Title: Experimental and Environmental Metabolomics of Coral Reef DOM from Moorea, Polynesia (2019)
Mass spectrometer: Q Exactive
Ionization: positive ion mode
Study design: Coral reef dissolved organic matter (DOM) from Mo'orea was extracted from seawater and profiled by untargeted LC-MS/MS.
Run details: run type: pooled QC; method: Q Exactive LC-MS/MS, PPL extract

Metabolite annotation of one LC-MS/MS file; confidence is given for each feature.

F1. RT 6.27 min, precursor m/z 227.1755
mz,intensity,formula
90.9767,9,
100.1121,100,C6H14N+ (loss of C6H9NO2)
209.1651,31,C12H21N2O+ (loss of H2O)
227.1756,55,C12H23N2O2+ precursor
Annotation: Ion formula C12H23N2O2+; adduct and structure open.

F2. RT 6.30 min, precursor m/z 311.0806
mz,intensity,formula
92.0495,17,C6H6N+
108.0443,29,C6H6NO+
154.0612,3,C6H8N3O2+ (loss of C6H7NO2S)
155.0690,4,
156.0114,58,C6H6NO2S+ (loss of C6H9N3O2)
156.0768,64,C6H10N3O2+ (loss of C6H5NO2S)
173.0583,3,
218.0231,11,C6H8N3O4S+ (loss of C6H7N)
230.0798,3,
245.1033,19,C12H13N4O2+ (loss of H2O2S)
311.0809,100,C12H15N4O4S+ precursor
Annotation: Level 2: Sulfadimethoxine | C12H14N4O4S | [M+H]+ | COc1cc(NS(=O)(=O)c2ccc(N)cc2)nc(OC)n1. (Benzenoids / Benzene and substituted derivatives)

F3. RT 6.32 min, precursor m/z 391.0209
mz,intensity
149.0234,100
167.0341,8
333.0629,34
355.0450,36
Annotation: Unassigned.

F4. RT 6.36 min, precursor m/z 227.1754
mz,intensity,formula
83.0856,5,C6H11+ (loss of C6H12N2O2)
90.9767,8,
100.1121,100,C6H14N+ (loss of C6H9NO2)
209.1650,32,C12H21N2O+ (loss of H2O)
227.1755,57,C12H23N2O2+ precursor
Annotation: Ion formula C12H23N2O2+; adduct and structure open.

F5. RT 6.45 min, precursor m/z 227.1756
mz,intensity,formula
90.9767,12,
100.1121,100,C6H14N+ (loss of C6H9NO2)
209.1651,29,C12H21N2O+ (loss of H2O)
227.1756,54,C12H23N2O2+ precursor
Annotation: Ion formula C12H23N2O2+; adduct and structure open.

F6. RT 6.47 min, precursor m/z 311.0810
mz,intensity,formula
92.0495,10,C6H6N+
108.0444,30,C6H6NO+
110.0601,3,C6H8NO+
154.0614,3,C6H8N3O2+ (loss of C6H7NO2S)
155.0692,4,
156.0115,54,C6H6NO2S+ (loss of C6H9N3O2)
156.0770,62,C6H10N3O2+ (loss of C6H5NO2S)
173.0589,3,
218.0233,11,C6H8N3O4S+ (loss of C6H7N)
230.0796,3,
245.1035,17,C12H13N4O2+ (loss of H2O2S)
311.0811,100,C12H15N4O4S+ precursor
Annotation: [M+H]+ of Sulfadimethoxine (C12H14N4O4S); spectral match. COc1cc(NS(=O)(=O)c2ccc(N)cc2)nc(OC)n1. Belongs to Benzenoids / Benzene and substituted derivatives.

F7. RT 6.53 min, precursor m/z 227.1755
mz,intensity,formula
83.0857,5,C6H11+ (loss of C6H12N2O2)
90.9767,12,
100.1121,100,C6H14N+ (loss of C6H9NO2)
209.1651,32,C12H21N2O+ (loss of H2O)
227.1756,57,C12H23N2O2+ precursor
Annotation: Ion formula C12H23N2O2+; adduct and structure open.

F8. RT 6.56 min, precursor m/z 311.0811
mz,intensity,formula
80.9481,3,
92.0496,11,C6H6N+
108.0444,28,C6H6NO+
110.0599,3,C6H8NO+
155.0687,5,
156.0115,57,C6H6NO2S+ (loss of C6H9N3O2)
156.0770,67,C6H10N3O2+ (loss of C6H5NO2S)
173.0584,3,
218.0231,10,C6H8N3O4S+ (loss of C6H7N)
230.0801,4,
245.1035,21,C12H13N4O2+ (loss of H2O2S)
311.0809,100,C12H15N4O4S+ precursor
Annotation: Neutral formula C12H14N4O4S ([M+H]+); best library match Sulfadimethoxine, SMILES COc1cc(NS(=O)(=O)c2ccc(N)cc2)nc(OC)n1. Belongs to Benzenoids > Benzene and substituted derivatives.

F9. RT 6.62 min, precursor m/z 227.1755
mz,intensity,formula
83.0856,5,C6H11+ (loss of C6H12N2O2)
90.9767,12,
100.1121,100,C6H14N+ (loss of C6H9NO2)
209.1649,32,C12H21N2O+ (loss of H2O)
227.1756,57,C12H23N2O2+ precursor
Annotation: Ion formula C12H23N2O2+; adduct and structure open.

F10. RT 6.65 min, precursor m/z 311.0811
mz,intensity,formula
80.9479,4,
92.0494,10,C6H6N+
108.0444,30,C6H6NO+
154.0610,3,C6H8N3O2+ (loss of C6H7NO2S)
156.0115,51,C6H6NO2S+ (loss of C6H9N3O2)
156.0769,63,C6H10N3O2+ (loss of C6H5NO2S)
218.0231,11,C6H8N3O4S+ (loss of C6H7N)
230.0794,3,
245.1031,20,C12H13N4O2+ (loss of H2O2S)
311.0809,100,C12H15N4O4S+ precursor
Annotation: [M+H]+ of Sulfadimethoxine (C12H14N4O4S); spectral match. COc1cc(NS(=O)(=O)c2ccc(N)cc2)nc(OC)n1. (Benzene and substituted derivatives)

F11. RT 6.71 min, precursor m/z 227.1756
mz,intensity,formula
90.9767,11,
100.1121,100,C6H14N+ (loss of C6H9NO2)
209.1650,33,C12H21N2O+ (loss of H2O)
227.1756,57,C12H23N2O2+ precursor
Annotation: Ion formula C12H23N2O2+; adduct and structure open.

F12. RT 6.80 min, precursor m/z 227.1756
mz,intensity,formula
90.9767,12,
100.1121,100,C6H14N+ (loss of C6H9NO2)
209.1651,32,C12H21N2O+ (loss of H2O)
227.1756,56,C12H23N2O2+ precursor
Annotation: Ion formula C12H23N2O2+; adduct and structure open.
